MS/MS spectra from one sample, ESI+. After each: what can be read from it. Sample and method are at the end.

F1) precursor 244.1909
81.070:47[C6H9+] 83.086:52[C6H11+] 95.086:25[C7H11+] 97.101:54[C7H13+] 107.086:27[C8H11+] 121.101:35[C9H13+] 163.148:100[C12H19+ (CH7NO3 lost)] 181.159:78[C12H21O+ (CH5NO2 lost)] 227.164:16[C13H23O3+ (NH3 lost)] 244.192:15[C13H26NO3+ (precursor)]
Interpretation: Composition C13H26NO3+; not identified further. Estimated probability 1.00. Elutes at 8.5 min.

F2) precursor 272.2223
81.070:7[C6H9+] 95.086:12[C7H11+] 109.101:9[C8H13+] 121.101:7[C9H13+] 135.117:8[C10H15+] 152.143:7[C10H18N+] 191.179:8[C14H23+ (CH7NO3 lost)] 208.206:21[C14H26N+ (CH2O2 + H2O lost)] 236.201:13[C15H26NO+ (2 H2O lost)] 254.212:100[C15H28NO2+ (H2O lost)]
Interpretation: C15H30NO3+; most likely C15H29NO3 as [M+H]+. No structure assigned. Estimated probability 0.98. Elutes at 8.6 min.
Candidates for C15H29NO3 [M+H]+, with the chance of each: 16% 15-amino-15-oxopentadecanoic acid, NC(=O)CCCCCCCCCCCCCC(=O)O (in silico); 84% other

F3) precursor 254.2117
81.070:15[C6H9+] 95.086:29[C7H11+] 109.101:22[C8H13+] 121.101:16[C9H13+] 135.117:16[C10H15+] 138.128:13[C9H16N+] 152.144:16[C10H18N+] 208.206:42[C14H26N+ (CH2O2 lost)] 236.201:17[C15H26NO+ (H2O lost)] 254.212:100[C15H28NO2+ (precursor)]
Interpretation: Composition C15H28NO2+; not identified further. Estimated probability 0.99. Elutes at 8.6 min.

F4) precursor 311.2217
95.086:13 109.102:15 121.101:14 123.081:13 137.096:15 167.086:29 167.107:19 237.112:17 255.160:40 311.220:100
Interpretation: Unknown. Elutes at 8.8 min.

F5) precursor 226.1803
81.070:24[C6H9+] 83.086:22[C6H11+] 95.086:22[C7H11+] 97.101:15[C7H13+] 107.086:18[C8H11+] 121.101:17[C9H13+] 163.148:36[C12H19+ (CH5NO2 lost)] 180.175:79[C12H22N+ (CH2O2 lost)] 208.170:22[C13H22NO+ (H2O lost)] 226.180:100[C13H24NO2+ (precursor)]
Interpretation: Level 3: related to the [M+H-H2O]+ ion of Brassylic acid, O=C(O)CCCCCCCCCCCC(=O)O, with +HN -O (-0.9840 Da). Ion formula C13H24NO2+. Likely change: O replaced by NH (such as acid to amide). The scaffold is a hypothesis. Elutes at 8.9 min.

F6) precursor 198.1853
81.070:26[C6H9+] 83.086:62[C6H11+] 97.101:46[C7H13+] 100.076:22[C5H10NO+ (C7H14 lost)] 107.086:28[C8H11+ (C4H13NO lost)] 114.091:23[C6H12NO+ (C6H12 lost)] 121.101:23[C9H13+ (C3H11NO lost)] 163.148:92[C12H19+ (H2O + NH3 lost)] 181.159:53[C12H21O+ (NH3 lost)] 198.185:100[C12H24NO+ (precursor)]
Interpretation: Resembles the [M+H-H2O]+ spectrum of 3-hydroxylauric acid (CCCCCCCCCC(O)CC(=O)O, m/z 199.1693); the precursor differs by +HN -O. Ion formula C12H24NO+. Probably O replaced by NH (such as acid to amide); the site is not known. Elutes at 8.9 min.

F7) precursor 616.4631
99.081:5[C6H11O+] 101.096:4[C6H13O+] 115.075:15[C6H11O2+] 117.091:100[C6H13O2+] 175.133:42[C9H19O3+] 233.175:17[C12H25O4+] 291.217:4
Interpretation: [M+NH4]+ of C30H62O11: PPG (10), CC(O)COC(C)COC(C)COC(C)COC(C)COC(C)COC(C)COC(C)COC(C)COC(C)CO, or an isomer much like it. Likely class: Organooxygen compounds. Estimated probability 0.95. Elutes at 8.9 min.
Candidates for C30H62O11 [M+NH4]+, with the chance of each: 48% PPG (10), CC(O)COC(C)COC(C)COC(C)COC(C)COC(C)COC(C)COC(C)COC(C)COC(C)CO; 10% CC(O)COC(C)COC(C)COC(C)COC(C)COCC(C)OCC(C)OCC(C)OCC(C)OCC(C)O; 42% other

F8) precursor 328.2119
149.096:34[C10H13O+] 191.107:13 201.164:20[C15H21+] 219.102:11 229.159:59[C16H21O+ (CH9NO4 lost)] 247.170:34[C16H23O2+ (CH7NO3 lost)] 257.154:26[C17H21O2+ (H9NO3 lost)] 275.164:100[C17H23O3+ (2 H2O + NH3 lost)] 293.175:68[C17H25O4+ (H2O + NH3 lost)] 311.186:41[C17H27O5+ (NH3 lost)]
Interpretation: C17H30NO5+; most likely C17H26O5 as [M+NH4]+. No structure assigned. Estimated probability 1.00. Elutes at 9.0 min.

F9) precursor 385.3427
102.055:4 116.071:75[C5H10NO2+] 214.180:100[C12H24NO2+] 325.321:6[C20H41N2O+ (C2H4O2 lost)] 385.343:37[C22H45N2O3+ (precursor)]
Interpretation: C22H45N2O3+; most likely C22H44N2O3 as [M+H]+. No structure assigned. Likely class: Organonitrogen compounds. Estimated probability 0.99. Elutes at 9.0 min.

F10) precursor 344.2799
81.070:10[C6H9+] 95.086:13[C7H11+] 175.148:10[C13H19+] 177.164:22[C13H21+] 195.174:22[C13H23O+] 210.186:29[C13H24NO+] 212.201:20[C13H26NO+] 213.185:12[C13H25O2+] 228.196:11[C13H26NO2+] 230.212:100[C13H28NO2+]
Interpretation: Composition C19H38NO4+; not identified further. Estimated probability 0.96. Elutes at 9.1 min.

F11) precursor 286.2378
81.070:17[C6H9+] 95.086:31[C7H11+] 97.101:18[C7H13+] 109.101:17[C8H13+] 177.164:50[C13H21+] 195.174:46[C13H23O+ (C3H9NO2 lost)] 210.185:19[C13H24NO+ (C3H8O2 lost)] 212.201:37[C13H26NO+ (C3H6O2 lost)] 230.212:100[C13H28NO2+ (C3H4O lost)] 269.211:66[C16H29O3+ (NH3 lost)]
Interpretation: Composition C16H32NO3+; not identified further. Estimated probability 0.97. Elutes at 9.1 min.

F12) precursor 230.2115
83.085:13 95.084:11 97.100:14 114.091:11[C6H12NO+] 121.101:11[C9H13+] 128.107:12[C7H14NO+] 163.148:12[C12H19+ (CH9NO2 lost)] 177.164:17[C13H21+ (2 H2O + NH3 lost)] 212.201:100[C13H26NO+ (H2O lost)] 230.212:15[C13H28NO2+ (precursor)]
Interpretation: Composition C13H28NO2+; not identified further. Likely class: Fatty Acyls. Possibly formed in the source. Estimated probability 0.99. Co-elutes with F10, which gives this ion as a fragment: possibly formed in the source. Elutes at 9.1 min.

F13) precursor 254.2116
81.070:54[C6H9+] 93.070:16[C7H9+] 95.086:100[C7H11+] 107.086:14[C8H11+] 109.101:65[C8H13+] 121.101:30[C9H13+] 135.117:28[C10H15+] 201.164:20[C15H21+ (2 H2O + NH3 lost)] 237.185:40[C15H25O2+ (NH3 lost)] 254.212:54[C15H28NO2+ (precursor)]
Interpretation: Composition C15H28NO2+; not identified further. Estimated probability 0.97. Elutes at 9.1 min.

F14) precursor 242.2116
81.070:18[C6H9+] 83.086:11[C6H11+] 93.070:10[C7H9+] 95.086:29[C7H11+] 109.101:18[C8H13+] 133.101:10 175.148:14[C13H19+ (CH9NO2 lost)] 210.185:31[C13H24NO+ (CH4O lost)] 225.185:11[C14H25O2+ (NH3 lost)] 242.211:100[C14H28NO2+ (precursor)]
Interpretation: Composition C14H28NO2+; not identified further. Estimated probability 1.00. Elutes at 9.2 min.

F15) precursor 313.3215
95.086:3[C7H11+] 109.101:4[C8H13+] 121.101:3[C9H13+] 142.159:45[C9H20N+] 149.023:9 150.027:5 172.170:57[C10H22NO+] 211.123:3 239.118:3 313.322:100[C19H41N2O+ (precursor)]
Interpretation: C19H41N2O+; most likely C19H40N2O as [M+H]+. No structure assigned. Likely class: Carboxylic acids and derivatives. Estimated probability 0.93. Elutes at 9.2 min.
Candidates for C19H40N2O [M+H]+, with the chance of each: 10% CCCCCCCCNCCC(=O)NCCCCCCCC (in silico); 90% other

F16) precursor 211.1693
81.070:49[C6H9+] 83.086:31[C6H11+] 93.070:21[C7H9+] 95.086:100[C7H11+] 97.101:24[C7H13+] 109.101:55[C8H13+] 119.086:30 133.101:32 175.148:58[C13H19+ (2 H2O lost)] 193.159:20[C13H21O+ (H2O lost)]
Interpretation: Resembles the [M+H-H2O]+ spectrum of 3-hydroxylauric acid (CCCCCCCCCC(O)CC(=O)O, m/z 199.1693); the precursor differs by +C. Ion formula C13H23O2+. The scaffold is a hypothesis. Elutes at 9.2 min.

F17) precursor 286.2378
81.070:25[C6H9+] 83.086:25[C6H11+] 95.086:63[C7H11+] 97.101:22[C7H13+] 109.101:46[C8H13+] 175.148:84[C13H19+] 193.159:51[C13H21O+ (C3H11NO2 lost)] 210.185:27[C13H24NO+ (C3H8O2 lost)] 211.169:25[C13H23O2+ (C3H9NO lost)] 228.196:100[C13H26NO2+ (C3H6O lost)]
Interpretation: Composition C16H32NO3+; not identified further. Estimated probability 0.99. Elutes at 9.4 min.

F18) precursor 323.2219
95.086:22[C7H11+] 99.044:52[C5H7O2+] 113.096:21[C7H13O+] 117.055:29[C5H9O3+] 151.112:9[C10H15O+] 205.123:10[C13H17O2+] 233.154:82[C15H21O2+ (C4H10O2 lost)] 261.185:100[C17H25O2+ (C2H6O2 lost)] 287.201:18[C19H27O2+ (2 H2O lost)] 323.221:84[C19H31O4+ (precursor)]
Interpretation: C19H31O4+; most likely C19H30O4 as [M+H]+. No structure assigned. Estimated probability 0.71. Elutes at 9.5 min.

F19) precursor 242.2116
81.070:63[C6H9+] 83.086:45[C6H11+] 95.086:100[C7H11+] 97.101:67[C7H13+] 109.101:67[C8H13+] 123.117:36[C9H15+] 133.101:34 189.164:92[C14H21+ (2 H2O + NH3 lost)] 207.174:47[C14H23O+ (H2O + NH3 lost)] 242.212:36[C14H28NO2+ (precursor)]
Interpretation: Composition C14H28NO2+; not identified further. Estimated probability 1.00. Elutes at 9.7 min.

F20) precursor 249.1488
85.065:78[C5H9O+] 121.028:12[C7H5O2+] 135.080:3 147.080:3 149.060:100[C9H9O2+] 161.096:4 175.112:18[C12H15O+ (C3H6O2 lost)] 189.127:5[C13H17O+ (C2H4O2 lost)] 217.123:20[C14H17O2+ (CH4O lost)] 249.149:20[C15H21O3+ (precursor)]
Interpretation: Composition C15H21O3+; not identified further. Estimated probability 1.00. Elutes at 9.8 min.

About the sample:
Source given for the study: Ocean Environmental Samples
Acquired on: Q Exactive
Method: Q Exactive LC-MS
Dataset: 220420 PlumesBlooms EnvMetabOrbi
